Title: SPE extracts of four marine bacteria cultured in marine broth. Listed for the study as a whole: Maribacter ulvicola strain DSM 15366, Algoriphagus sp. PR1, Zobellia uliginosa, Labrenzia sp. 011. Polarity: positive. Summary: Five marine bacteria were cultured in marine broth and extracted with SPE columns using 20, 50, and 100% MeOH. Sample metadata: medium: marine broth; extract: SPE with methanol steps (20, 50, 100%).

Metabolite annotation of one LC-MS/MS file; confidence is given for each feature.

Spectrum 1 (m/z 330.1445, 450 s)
peak_mz 120.0807, rel 31, annotation C8H10N+; peak_mz 125.0709, rel 36, annotation C6H9N2O+; peak_mz 137.0710, rel 25, annotation C7H9N2O+; peak_mz 214.1225, rel 42, annotation C14H16NO+; peak_mz 227.1176, rel 71, annotation C14H15N2O+; peak_mz 242.1169, rel 17, annotation C15H16NO2+ loss of C2H4N2O2; peak_mz 255.1125, rel 29, annotation C15H15N2O2+ loss of C2H5NO2; peak_mz 260.1273, rel 34, annotation C15H18NO3+ loss of C2H2N2O; peak_mz 284.1400, rel 19, annotation C16H18N3O2+ loss of CH2O2; peak_mz 330.1443, rel 100, annotation C17H20N3O4+ (precursor)
C17H20N3O4+; most likely C17H19N3O4 as [M+H]+. No structure assigned.

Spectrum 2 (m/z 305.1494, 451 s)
peak_mz 162.1275, rel 37, annotation C11H16N+; peak_mz 204.1381, rel 96, annotation C13H18NO+; peak_mz 214.1222, rel 50, annotation C14H16NO+ loss of C2H5NO3; peak_mz 218.1172, rel 21, annotation C13H16NO2+ loss of C3H5NO2; peak_mz 232.1329, rel 12, annotation C14H18NO2+ loss of C2H3NO2; peak_mz 242.1170, rel 48, annotation C15H16NO2+ loss of CH5NO2; peak_mz 260.1277, rel 100, annotation C15H18NO3+ loss of CH3NO; peak_mz 270.1122, rel 22, annotation C16H16NO3+ loss of H2O + NH3; peak_mz 288.1227, rel 28, annotation C16H18NO4+ loss of NH3; peak_mz 305.1485, rel 14, annotation C16H21N2O4+ (precursor)
C16H21N2O4+; most likely C16H20N2O4 as [M+H]+. No structure assigned.

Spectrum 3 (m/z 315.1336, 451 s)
peak_mz 72.0450, rel 23, annotation C3H6NO+; peak_mz 100.0396, rel 100, annotation C4H6NO2+; peak_mz 198.0917, rel 6, annotation C13H12NO+; peak_mz 216.1015, rel 19, annotation C13H14NO2+ loss of C4H5NO2; peak_mz 228.1013, rel 10, annotation C14H14NO2+ loss of C3H5NO2; peak_mz 255.1124, rel 8, annotation C15H15N2O2+ loss of C2H4O2; peak_mz 256.0966, rel 6, annotation C15H14NO3+ loss of C2H5NO; peak_mz 273.1229, rel 19, annotation C15H17N2O3+ loss of C2H2O; peak_mz 298.1547, rel 8; peak_mz 315.1299, rel 9
Ion formula C17H19N2O4+; adduct and structure open.

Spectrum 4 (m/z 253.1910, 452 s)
peak_mz 95.0243, rel 6, annotation C4H3N2O+; peak_mz 113.0346, rel 26, annotation C4H5N2O2+; peak_mz 123.0553, rel 6, annotation C6H7N2O+; peak_mz 135.0916, rel 17, annotation C8H11N2+; peak_mz 147.0914, rel 10; peak_mz 211.1435, rel 11, annotation C11H19N2O2+ loss of C3H6; peak_mz 217.1696, rel 39, annotation C14H21N2+ loss of 2 H2O; peak_mz 222.1120, rel 10; peak_mz 235.1801, rel 100, annotation C14H23N2O+ loss of H2O; peak_mz 236.1836, rel 10
C14H25N2O2+; most likely C14H24N2O2 as [M+H]+. No structure assigned. Class: Organooxygen compounds.

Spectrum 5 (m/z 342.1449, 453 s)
peak_mz 70.0659, rel 9, annotation C4H8N+; peak_mz 97.0400, rel 17, annotation C4H5N2O+; peak_mz 114.0551, rel 14, annotation C5H8NO2+; peak_mz 116.0706, rel 13, annotation C5H10NO2+; peak_mz 131.0490, rel 11, annotation C9H7O+; peak_mz 199.0865, rel 62, annotation C12H11N2O+; peak_mz 227.0812, rel 100, annotation C13H11N2O2+; peak_mz 228.0842, rel 7; peak_mz 246.1125, rel 7, annotation C14H16NO3+ loss of C4H4N2O; peak_mz 342.1446, rel 40, annotation C18H20N3O4+ (precursor)
C18H20N3O4+; most likely C18H19N3O4 as [M+H]+. No structure assigned. Class: Carboxylic acids and derivatives.

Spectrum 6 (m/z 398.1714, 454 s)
peak_mz 70.0659, rel 20, annotation C4H8N+; peak_mz 116.0707, rel 4, annotation C5H10NO2+; peak_mz 130.0654, rel 4, annotation C9H8N+; peak_mz 227.1175, rel 98, annotation C14H15N2O+; peak_mz 227.1391, rel 5, annotation C11H19N2O3+; peak_mz 249.1954, rel 15; peak_mz 255.1125, rel 100, annotation C15H15N2O2+; peak_mz 256.1154, rel 9; peak_mz 283.1076, rel 45, annotation C16H15N2O3+; peak_mz 310.1185, rel 11, annotation C17H16N3O3+ loss of C4H8O2
C21H24N3O5+; most likely C21H23N3O5 as [M+H]+. No structure assigned. Class: Carboxylic acids and derivatives.

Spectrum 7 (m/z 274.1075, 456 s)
peak_mz 157.0520, rel 18, annotation C10H7NO+•; peak_mz 170.0960, rel 12, annotation C12H12N+; peak_mz 198.0911, rel 58, annotation C13H12NO+ loss of C2H4O3; peak_mz 210.0907, rel 13, annotation C14H12NO+ loss of CH2O2 + H2O; peak_mz 215.1175, rel 18; peak_mz 216.1017, rel 19, annotation C13H14NO2+ loss of C2H2O2; peak_mz 228.1016, rel 77, annotation C14H14NO2+ loss of CH2O2; peak_mz 256.0963, rel 39, annotation C15H14NO3+ loss of H2O; peak_mz 256.1443, rel 11; peak_mz 274.1069, rel 100, annotation C15H16NO4+ (precursor)
C15H16NO4+; most likely C15H15NO4 as [M+H]+. No structure assigned.

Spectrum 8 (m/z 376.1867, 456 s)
peak_mz 120.0809, rel 100, annotation C8H10N+; peak_mz 141.1021, rel 24, annotation C7H13N2O+; peak_mz 166.0861, rel 43, annotation C9H12NO2+; peak_mz 169.0970, rel 13, annotation C8H13N2O2+; peak_mz 175.1310, rel 11; peak_mz 211.1074, rel 69, annotation C10H15N2O3+; peak_mz 260.1467, rel 13; peak_mz 270.1125, rel 10, annotation C16H16NO3+; peak_mz 276.1416, rel 19; peak_mz 357.2390, rel 10
C19H26N3O5+; most likely C19H25N3O5 as [M+H]+. No structure assigned.
Possible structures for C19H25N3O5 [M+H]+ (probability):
22% CC(C)CC1NC(=O)C(CC(=O)NC(Cc2ccccc2)C(=O)O)NC1=O (in silico)
78% none of these

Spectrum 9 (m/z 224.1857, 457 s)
peak_mz 89.0601, rel 100, annotation C4H9O2+; peak_mz 113.9638, rel 26; peak_mz 133.0859, rel 43; peak_mz 141.9584, rel 25; peak_mz 145.1221, rel 21, annotation C8H17O2+ loss of C2H9NO2; peak_mz 151.0963, rel 49, annotation C6H15O4+ loss of C4H11N; peak_mz 155.9744, rel 22; peak_mz 159.9688, rel 29; peak_mz 200.9723, rel 40; peak_mz 207.1589, rel 74, annotation C10H23O4+ loss of NH3
Triethylene glycol monobutyl ether, CCCCOCCOCCOCCO; C10H22O4, [M+NH4]+. No standard was run. Class: Organooxygen compounds.
Possible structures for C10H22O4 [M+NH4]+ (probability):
98% Triethylene glycol monobutyl ether, CCCCOCCOCCOCCO
2% none of these

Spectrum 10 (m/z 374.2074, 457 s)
peak_mz 116.0707, rel 28, annotation C5H10NO2+; peak_mz 120.0806, rel 11, annotation C8H10N+; peak_mz 132.0806, rel 36, annotation C9H10N+; peak_mz 174.1275, rel 83, annotation C12H16N+; peak_mz 231.1487, rel 58, annotation C14H19N2O+; peak_mz 259.1438, rel 69, annotation C15H19N2O2+; peak_mz 275.1387, rel 100, annotation C15H19N2O3+ loss of C5H9NO; peak_mz 355.1543, rel 30; peak_mz 356.1571, rel 20; peak_mz 374.2122, rel 15
Ion formula C20H28N3O4+; adduct and structure open. Another ion of the same compound would help confirm this.

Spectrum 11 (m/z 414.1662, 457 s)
peak_mz 109.0396, rel 16, annotation C5H5N2O+; peak_mz 155.0448, rel 28, annotation C6H7N2O3+; peak_mz 186.0545, rel 17, annotation C11H8NO2+; peak_mz 207.0394, rel 25, annotation C9H7N2O4+; peak_mz 235.0346, rel 23, annotation C10H7N2O5+; peak_mz 242.1171, rel 100, annotation C15H16NO2+; peak_mz 253.0450, rel 51, annotation C10H9N2O6+; peak_mz 352.1651, rel 18, annotation C20H22N3O3+ loss of CH2O3; peak_mz 396.1542, rel 23, annotation C21H22N3O5+ loss of H2O; peak_mz 414.1657, rel 25, annotation C21H24N3O6+ (precursor)
C21H24N3O6+; most likely C21H23N3O6 as [M+H]+. No structure assigned.

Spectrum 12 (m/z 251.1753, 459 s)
peak_mz 57.0706, rel 4, annotation C4H9+; peak_mz 69.0454, rel 18, annotation C3H5N2+; peak_mz 86.0969, rel 9, annotation C5H12N+; peak_mz 113.0346, rel 10, annotation C4H5N2O2+; peak_mz 128.0455, rel 3; peak_mz 149.1072, rel 60, annotation C9H13N2+; peak_mz 211.1439, rel 33, annotation C11H19N2O2+ loss of C3H4; peak_mz 215.1560, rel 8; peak_mz 233.1660, rel 10, annotation C14H21N2O+ loss of H2O; peak_mz 251.1754, rel 100, annotation C14H23N2O2+ (precursor)
C14H23N2O2+; most likely C14H22N2O2 as [M+H]+. No structure assigned.

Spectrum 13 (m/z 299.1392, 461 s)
peak_mz 69.0705, rel 6, annotation C5H9+; peak_mz 130.0651, rel 73, annotation C9H8N+; peak_mz 197.0707, rel 21, annotation C12H9N2O+; peak_mz 225.1378, rel 4, annotation C15H17N2+ loss of C2H2O3; peak_mz 243.0761, rel 81, annotation C13H11N2O3+ loss of C4H8; peak_mz 244.0794, rel 7; peak_mz 253.0969, rel 9, annotation C15H13N2O2+ loss of C2H6O; peak_mz 253.1332, rel 11, annotation C16H17N2O+ loss of CH2O2; peak_mz 271.1443, rel 5, annotation C16H19N2O2+ loss of CO; peak_mz 299.1387, rel 100, annotation C17H19N2O3+ (precursor)
Ion formula C17H19N2O3+; adduct and structure open.

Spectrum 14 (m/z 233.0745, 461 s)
peak_mz 88.0220, rel 100, annotation C3H6NS+; peak_mz 116.0166, rel 61, annotation C4H6NOS+; peak_mz 118.0651, rel 5, annotation C8H8N+; peak_mz 130.0651, rel 23, annotation C9H8N+; peak_mz 133.0521, rel 10, annotation C8H7NO+•; peak_mz 134.0268, rel 5; peak_mz 186.0904, rel 5, annotation C12H12NO+ loss of HNS; peak_mz 205.0791, rel 55, annotation C11H13N2S+ loss of CO; peak_mz 215.0636, rel 5, annotation C12H11N2S+ loss of H2O; peak_mz 233.0740, rel 90, annotation C12H13N2OS+ (precursor)
C12H13N2OS+; most likely C12H12N2OS as [M+H]+. No structure assigned.
Possible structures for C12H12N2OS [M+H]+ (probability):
8% O=C1NCCSC1c1c[nH]c2ccccc12 (in silico)
5% O=C1SCCNC1c1c[nH]c2ccccc12 (in silico)
4% O=CN1CCSC1c1c[nH]c2ccccc12 (in silico)
83% none of these

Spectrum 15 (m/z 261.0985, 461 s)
peak_mz 86.0968, rel 7; peak_mz 105.0702, rel 16, annotation C8H9+; peak_mz 120.0808, rel 13, annotation C8H10N+; peak_mz 174.1025, rel 97, annotation C10H12N3+ loss of C2HNO3; peak_mz 175.1065, rel 6; peak_mz 200.0816, rel 100, annotation C11H10N3O+ loss of CH3NO2; peak_mz 201.0848, rel 8; peak_mz 217.1081, rel 66, annotation C11H13N4O+ loss of CO2; peak_mz 220.0965, rel 9; peak_mz 261.0980, rel 5, annotation C12H13N4O3+ (precursor)
C12H13N4O3+; most likely C12H12N4O3 as [M+H]+. No structure assigned.

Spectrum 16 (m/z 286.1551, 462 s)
peak_mz 155.0272, rel 4; peak_mz 173.0378, rel 8; peak_mz 198.1277, rel 7, annotation C14H16N+ loss of C2H4N2O2; peak_mz 240.1491, rel 42, annotation C15H18N3+ loss of CH2O2; peak_mz 241.1003, rel 11; peak_mz 241.1525, rel 5; peak_mz 245.1284, rel 8, annotation C14H17N2O2+ loss of C2H3N; peak_mz 257.1648, rel 6; peak_mz 268.1440, rel 15, annotation C16H18N3O+ loss of H2O; peak_mz 286.1546, rel 100, annotation C16H20N3O2+ (precursor)
C16H20N3O2+; most likely C16H19N3O2 as [M+H]+. No structure assigned.

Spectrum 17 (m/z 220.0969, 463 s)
peak_mz 95.0858, rel 3; peak_mz 99.0080, rel 3; peak_mz 105.0701, rel 100, annotation C8H9+; peak_mz 106.0737, rel 3; peak_mz 121.0648, rel 5, annotation C8H9O+ loss of C4H5NO2; peak_mz 122.0964, rel 14, annotation C8H12N+ loss of C4H2O3; peak_mz 128.0457, rel 3; peak_mz 146.0599, rel 2; peak_mz 173.1070, rel 2; peak_mz 220.0960, rel 20, annotation C12H14NO3+ (precursor)
Ion formula C12H14NO3+; adduct and structure open. Class: Benzene and substituted derivatives.

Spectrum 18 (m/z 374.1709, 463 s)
peak_mz 120.0809, rel 21, annotation C8H10N+; peak_mz 138.0911, rel 9, annotation C8H12NO+; peak_mz 164.0704, rel 14, annotation C9H10NO2+; peak_mz 165.1021, rel 9, annotation C9H13N2O+; peak_mz 170.0597, rel 16, annotation C11H8NO+; peak_mz 181.0970, rel 62, annotation C9H13N2O2+; peak_mz 257.0586, rel 12; peak_mz 328.1657, rel 9, annotation C18H22N3O3+ loss of CH2O2; peak_mz 357.1436, rel 71, annotation C19H21N2O5+ loss of NH3; peak_mz 374.1708, rel 100, annotation C19H24N3O5+ (precursor)
Ion formula C19H24N3O5+; adduct and structure open.

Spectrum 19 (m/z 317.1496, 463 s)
peak_mz 69.0705, rel 9, annotation C5H9+; peak_mz 175.0862, rel 14, annotation C10H11N2O+; peak_mz 200.1060, rel 11, annotation C13H14NO+; peak_mz 203.0813, rel 15, annotation C11H11N2O2+; peak_mz 225.1381, rel 22, annotation C15H17N2+ loss of C2H4O4; peak_mz 253.0966, rel 91, annotation C15H13N2O2+ loss of C2H8O2; peak_mz 254.1003, rel 24; peak_mz 299.1022, rel 18; peak_mz 299.1376, rel 100, annotation C17H19N2O3+ loss of H2O; peak_mz 300.1407, rel 11
C17H21N2O4+; most likely C17H20N2O4 as [M+H]+. No structure assigned.

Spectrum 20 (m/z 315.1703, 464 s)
peak_mz 100.0397, rel 4, annotation C4H6NO2+; peak_mz 201.1017, rel 5, annotation C12H13N2O+; peak_mz 204.1018, rel 4, annotation C12H14NO2+; peak_mz 246.0992, rel 12, annotation C13H14N2O3+•; peak_mz 247.1063, rel 3, annotation C13H15N2O3+ loss of C5H8; peak_mz 253.0967, rel 20, annotation C15H13N2O2+ loss of C3H10O; peak_mz 269.1642, rel 8, annotation C17H21N2O+ loss of CH2O2; peak_mz 287.1383, rel 4, annotation C16H19N2O3+ loss of C2H4; peak_mz 298.1557, rel 2; peak_mz 315.1696, rel 100, annotation C18H23N2O3+ (precursor)
C18H23N2O3+; most likely C18H22N2O3 as [M+H]+. No structure assigned.

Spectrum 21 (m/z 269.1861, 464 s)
peak_mz 86.0969, rel 56, annotation C5H12N+; peak_mz 154.1590, rel 9, annotation C10H20N+; peak_mz 182.1539, rel 12, annotation C11H20NO+ loss of C3H5NO2; peak_mz 199.1803, rel 13, annotation C11H23N2O+ loss of C3H2O2; peak_mz 227.1750, rel 100, annotation C12H23N2O2+ loss of C2H2O; peak_mz 228.1784, rel 25; peak_mz 233.1661, rel 11, annotation C14H21N2O+ loss of 2 H2O; peak_mz 251.1751, rel 7, annotation C14H23N2O2+ loss of H2O; peak_mz 252.0863, rel 10; peak_mz 269.1857, rel 45, annotation C14H25N2O3+ (precursor)
C14H25N2O3+; most likely C14H24N2O3 as [M+H]+. No structure assigned.

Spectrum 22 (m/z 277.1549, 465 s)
peak_mz 106.0653, rel 9, annotation C7H8N+; peak_mz 162.1275, rel 100, annotation C11H16N+; peak_mz 163.1310, rel 8; peak_mz 188.1069, rel 16, annotation C12H14NO+ loss of C3H7NO2; peak_mz 204.1381, rel 20, annotation C13H18NO+ loss of C2H3NO2; peak_mz 214.1223, rel 27, annotation C14H16NO+ loss of CH5NO2; peak_mz 218.1173, rel 13, annotation C13H16NO2+ loss of C2H5NO; peak_mz 242.1172, rel 8, annotation C15H16NO2+ loss of H2O + NH3; peak_mz 260.1278, rel 58, annotation C15H18NO3+ loss of NH3; peak_mz 277.1545, rel 9, annotation C15H21N2O3+ (precursor)
Ion formula C15H21N2O3+; adduct and structure open.

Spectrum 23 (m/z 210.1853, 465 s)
peak_mz 70.0657, rel 22; peak_mz 86.0970, rel 19; peak_mz 87.0444, rel 9; peak_mz 109.1013, rel 24, annotation C8H13+; peak_mz 123.0804, rel 24, annotation C8H11O+ loss of C5H13N; peak_mz 123.1170, rel 8, annotation C9H15+ loss of C4H9NO; peak_mz 137.0960, rel 100, annotation C9H13O+ loss of C4H11N; peak_mz 175.1474, rel 8, annotation C13H19+ loss of H2O + NH3; peak_mz 179.0273, rel 9; peak_mz 193.1588, rel 19, annotation C13H21O+ loss of NH3
Ion formula C13H24NO+; adduct and structure open.

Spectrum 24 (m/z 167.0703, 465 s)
peak_mz 83.0496, rel 5, annotation C5H7O+ loss of C4H4O2; peak_mz 84.9601, rel 7; peak_mz 89.0603, rel 4; peak_mz 107.0850, rel 3; peak_mz 109.0286, rel 4, annotation C6H5O2+ loss of C3H6O; peak_mz 111.0078, rel 32, annotation C5H3O3+ loss of C4H8; peak_mz 127.0391, rel 5, annotation C6H7O3+ loss of C3H4; peak_mz 139.1227, rel 7; peak_mz 149.0595, rel 4, annotation C9H9O2+ loss of H2O; peak_mz 167.0701, rel 100, annotation C9H11O3+ (precursor)
Ion formula C9H11O3+; adduct and structure open.

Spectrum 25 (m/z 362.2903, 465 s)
peak_mz 62.0607, rel 4, annotation C2H8NO+; peak_mz 186.1487, rel 3, annotation C10H20NO2+; peak_mz 266.2475, rel 13, annotation C17H32NO+ loss of C2H8O4; peak_mz 284.2581, rel 60, annotation C17H34NO2+ loss of C2H6O3; peak_mz 285.2610, rel 6; peak_mz 302.2687, rel 49, annotation C17H36NO3+ loss of C2H4O2; peak_mz 303.2718, rel 5; peak_mz 326.2693, rel 6, annotation C19H36NO3+ loss of 2 H2O; peak_mz 344.2799, rel 11, annotation C19H38NO4+ loss of H2O; peak_mz 362.2894, rel 100, annotation C19H40NO5+ (precursor)
C19H40NO5+; most likely C19H39NO5 as [M+H]+. No structure assigned.

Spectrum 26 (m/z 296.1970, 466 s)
peak_mz 84.0561, rel 73, annotation C3H6N3+; peak_mz 110.0350, rel 13, annotation C4H4N3O+; peak_mz 128.0454, rel 34, annotation C4H6N3O2+; peak_mz 130.0652, rel 10, annotation C9H8N+; peak_mz 250.1910, rel 100, annotation C14H24N3O+ loss of CH2O2; peak_mz 255.0556, rel 17; peak_mz 260.1746, rel 14, annotation C15H22N3O+ loss of 2 H2O; peak_mz 278.1859, rel 87, annotation C15H24N3O2+ loss of H2O; peak_mz 279.1895, rel 9; peak_mz 296.1958, rel 30, annotation C15H26N3O3+ (precursor)
C15H26N3O3+; most likely C15H25N3O3 as [M+H]+. No structure assigned.

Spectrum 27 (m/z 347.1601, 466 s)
peak_mz 214.1225, rel 34, annotation C14H16NO+; peak_mz 226.1224, rel 100, annotation C15H16NO+; peak_mz 241.1331, rel 51, annotation C15H17N2O+; peak_mz 242.1160, rel 31, annotation C12H18O5+•; peak_mz 270.1122, rel 46, annotation C16H16NO3+ loss of C2H7NO2; peak_mz 284.0375, rel 37; peak_mz 285.1586, rel 29, annotation C17H21N2O2+ loss of CH2O3; peak_mz 286.2372, rel 38; peak_mz 287.1403, rel 18, annotation C16H19N2O3+ loss of C2H4O2; peak_mz 288.1053, rel 19
C18H23N2O5+; most likely C18H22N2O5 as [M+H]+. No structure assigned.

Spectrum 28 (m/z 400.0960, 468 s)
peak_mz 70.0658, rel 7, annotation C4H8N+; peak_mz 172.0214, rel 29, annotation C10H6NS+; peak_mz 213.0478, rel 42, annotation C12H9N2S+; peak_mz 241.0428, rel 100, annotation C13H9N2OS+; peak_mz 285.0313, rel 10, annotation C14H9N2O3S+; peak_mz 303.0431, rel 50, annotation C14H11N2O4S+ loss of C5H7NO; peak_mz 336.0790, rel 15, annotation C18H14N3O2S+ loss of CH2O2 + H2O; peak_mz 354.0902, rel 94, annotation C18H16N3O3S+ loss of CH2O2; peak_mz 355.0927, rel 11; peak_mz 382.0855, rel 77, annotation C19H16N3O4S+ loss of H2O
C19H18N3O5S+; most likely C19H17N3O5S as [M+H]+. No structure assigned.

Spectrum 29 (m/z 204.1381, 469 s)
peak_mz 69.0705, rel 5, annotation C5H9+; peak_mz 105.0702, rel 4, annotation C8H9+ loss of C5H9NO; peak_mz 122.0965, rel 4, annotation C8H12N+ loss of C5H6O; peak_mz 159.0915, rel 3; peak_mz 162.1276, rel 100, annotation C11H16N+ loss of C2H2O; peak_mz 163.1310, rel 22; peak_mz 164.1069, rel 4, annotation C10H14NO+ loss of C3H4; peak_mz 175.0865, rel 8; peak_mz 186.1277, rel 36, annotation C13H16N+ loss of H2O; peak_mz 204.1382, rel 70, annotation C13H18NO+ (precursor)
Ion formula C13H18NO+; adduct and structure open.

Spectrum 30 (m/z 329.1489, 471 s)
peak_mz 200.1070, rel 21, annotation C13H14NO+; peak_mz 214.1221, rel 28, annotation C14H16NO+; peak_mz 224.1065, rel 17, annotation C15H14NO+; peak_mz 226.1223, rel 100, annotation C15H16NO+; peak_mz 238.1220, rel 13, annotation C16H16NO+ loss of C2H5NO3; peak_mz 241.1331, rel 53, annotation C15H17N2O+ loss of C3H4O3; peak_mz 242.1166, rel 42, annotation C15H16NO2+ loss of C3H5NO2; peak_mz 270.1121, rel 91, annotation C16H16NO3+ loss of C2H5NO; peak_mz 283.1430, rel 20, annotation C17H19N2O2+ loss of CH2O2; peak_mz 287.1384, rel 9, annotation C16H19N2O3+ loss of C2H2O
C18H21N2O4+; most likely C18H20N2O4 as [M+H]+. No structure assigned. Class: Carboxylic acids and derivatives.

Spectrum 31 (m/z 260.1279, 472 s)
peak_mz 69.0705, rel 18, annotation C5H9+; peak_mz 99.0080, rel 13, annotation C4H3O3+; peak_mz 106.0654, rel 12, annotation C7H8N+; peak_mz 162.1275, rel 34, annotation C11H16N+ loss of C4H2O3; peak_mz 172.1119, rel 39, annotation C12H14N+ loss of C3H4O3; peak_mz 186.0547, rel 14, annotation C11H8NO2+ loss of C4H10O; peak_mz 214.1223, rel 100, annotation C14H16NO+ loss of CH2O2; peak_mz 218.1172, rel 36, annotation C13H16NO2+ loss of C2H2O; peak_mz 242.1172, rel 16, annotation C15H16NO2+ loss of H2O; peak_mz 260.1278, rel 75, annotation C15H18NO3+ (precursor)
Ion formula C15H18NO3+; adduct and structure open.

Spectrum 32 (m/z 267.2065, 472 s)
peak_mz 84.0561, rel 16; peak_mz 86.0969, rel 4, annotation C5H12N+; peak_mz 95.0242, rel 3; peak_mz 113.0347, rel 11, annotation C4H5N2O2+; peak_mz 123.0554, rel 3; peak_mz 135.0914, rel 4, annotation C8H11N2+; peak_mz 227.1749, rel 14, annotation C12H23N2O2+ loss of C3H4; peak_mz 231.1851, rel 15, annotation C15H23N2+ loss of 2 H2O; peak_mz 249.1958, rel 100, annotation C15H25N2O+ loss of H2O; peak_mz 250.1986, rel 11
C15H27N2O2+; most likely C15H26N2O2 as [M+H]+. No structure assigned.

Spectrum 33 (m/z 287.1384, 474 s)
peak_mz 200.1067, rel 25, annotation C13H14NO+ loss of C3H5NO2; peak_mz 214.1223, rel 100, annotation C14H16NO+ loss of C2H3NO2; peak_mz 215.1260, rel 11; peak_mz 222.0547, rel 10; peak_mz 227.1171, rel 27, annotation C14H15N2O+ loss of C2H4O2; peak_mz 242.1157, rel 11; peak_mz 245.1276, rel 18, annotation C14H17N2O2+ loss of C2H2O; peak_mz 269.1276, rel 23, annotation C16H17N2O2+ loss of H2O; peak_mz 270.1100, rel 18; peak_mz 287.1385, rel 25, annotation C16H19N2O3+ (precursor)
Ion formula C16H19N2O3+; adduct and structure open. May be an in-source fragment.

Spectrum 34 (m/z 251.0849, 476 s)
peak_mz 149.1068, rel 4; peak_mz 167.0636, rel 17, annotation C8H11N2S+ loss of C4H4O2; peak_mz 205.0793, rel 47, annotation C11H13N2S+ loss of CH2O2; peak_mz 206.0820, rel 6; peak_mz 209.0741, rel 53, annotation C10H13N2OS+ loss of C2H2O; peak_mz 210.0771, rel 4; peak_mz 211.1442, rel 6; peak_mz 233.0741, rel 100, annotation C12H13N2OS+ loss of H2O; peak_mz 234.0775, rel 7; peak_mz 251.0845, rel 16, annotation C12H15N2O2S+ (precursor)
C12H15N2O2S+; most likely C12H14N2O2S as [M+H]+. No structure assigned.

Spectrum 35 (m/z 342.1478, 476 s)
peak_mz 140.0527, rel 8, annotation C7H10NS+; peak_mz 183.0586, rel 84, annotation C8H11N2OS+; peak_mz 226.1220, rel 6, annotation C7H20N3O3S+; peak_mz 253.1333, rel 9; peak_mz 279.1148, rel 6, annotation C14H19N2O2S+ loss of CH5NO2; peak_mz 296.1422, rel 17, annotation C14H22N3O2S+ loss of CH2O2; peak_mz 299.1404, rel 6; peak_mz 325.1211, rel 100, annotation C15H21N2O4S+ loss of NH3; peak_mz 326.1242, rel 8; peak_mz 342.1482, rel 63, annotation C15H24N3O4S+ (precursor)
C15H24N3O4S+; most likely C15H23N3O4S as [M+H]+. No structure assigned.

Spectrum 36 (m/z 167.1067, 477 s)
peak_mz 84.9602, rel 46; peak_mz 89.0601, rel 24; peak_mz 107.0857, rel 100, annotation C8H11+ loss of C2H4O2; peak_mz 109.0287, rel 38, annotation C6H5O2+ loss of C4H10; peak_mz 109.0647, rel 24, annotation C7H9O+ loss of C3H6O; peak_mz 121.1014, rel 38, annotation C9H13+ loss of CH2O2; peak_mz 127.0390, rel 36; peak_mz 139.1226, rel 44; peak_mz 149.0959, rel 68, annotation C10H13O+ loss of H2O; peak_mz 167.1063, rel 58, annotation C10H15O2+ (precursor)
Ion formula C10H15O2+; adduct and structure open.

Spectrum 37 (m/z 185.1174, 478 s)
peak_mz 69.0704, rel 7, annotation C5H9+; peak_mz 93.0702, rel 11, annotation C7H9+ loss of C3H8O3; peak_mz 107.0858, rel 53, annotation C8H11+ loss of C2H6O3; peak_mz 109.0651, rel 21, annotation C7H9O+ loss of C3H8O2; peak_mz 117.9798, rel 7; peak_mz 121.1012, rel 34, annotation C9H13+ loss of CH2O2 + H2O; peak_mz 125.0961, rel 6, annotation C8H13O+ loss of C2H4O2; peak_mz 139.1117, rel 20, annotation C9H15O+ loss of CH2O2; peak_mz 149.0960, rel 55, annotation C10H13O+ loss of 2 H2O; peak_mz 167.1065, rel 100, annotation C10H15O2+ loss of H2O
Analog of Loliolide (CC1(C)CC(O)CC2(C)OC(=O)C=C12); mass difference -12.0000, -C. 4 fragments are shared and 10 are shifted. Ion C10H17O3+, neutral C10H16O3. The formula is firmer than the structure.

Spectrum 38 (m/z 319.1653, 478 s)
peak_mz 162.1275, rel 46, annotation C11H16N+; peak_mz 163.1309, rel 8; peak_mz 188.1063, rel 5, annotation C12H14NO+; peak_mz 204.1378, rel 8, annotation C13H18NO+; peak_mz 214.1223, rel 100, annotation C14H16NO+; peak_mz 215.1259, rel 11; peak_mz 240.2326, rel 6; peak_mz 260.1276, rel 31, annotation C15H18NO3+ loss of C2H5NO; peak_mz 261.1313, rel 10; peak_mz 277.1540, rel 10, annotation C15H21N2O3+ loss of C2H2O
C17H23N2O4+; most likely C17H22N2O4 as [M+H]+. No structure assigned.
